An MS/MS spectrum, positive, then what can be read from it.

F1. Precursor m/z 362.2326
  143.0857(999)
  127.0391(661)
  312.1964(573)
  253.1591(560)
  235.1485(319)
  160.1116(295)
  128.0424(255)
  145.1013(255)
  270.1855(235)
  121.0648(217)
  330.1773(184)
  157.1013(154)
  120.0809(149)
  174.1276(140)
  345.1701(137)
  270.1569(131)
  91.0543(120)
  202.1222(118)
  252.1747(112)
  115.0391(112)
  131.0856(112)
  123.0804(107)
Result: Likely formula C21H31NO4 ([M+H]+, ion C21H32NO4+). Likely class: Benzene and substituted derivatives. Eluted at 501 s.
Annotated peaks: 91.0543 C7H7+ | 115.0391 C5H7O3+ | 120.0809 C8H10N+ | 121.0648 C8H9O+ | 123.0804 C8H11O+ | 127.0391 C6H7O3+ | 131.0856 C10H11+ | 143.0857 C11H11+ | 145.1013 C11H13+ | 157.1013 C12H13+ | 160.1116 C11H14N+ | 174.1276 C12H16N+ | 202.1222 C13H16NO+ | 235.1485 C18H19+ | 252.1747 C18H22N+ | 253.1591 C18H21O+ | 270.1855 C18H24NO+ (loss of C3H8O3) | 312.1964 C20H26NO2+ (loss of CH6O2)

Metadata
Source given for the study: Ocean Environmental Samples
Instrument: Q Exactive
Method: Q Exactive LC-MS
Study: 220420 PlumesBlooms EnvMetabOrbi
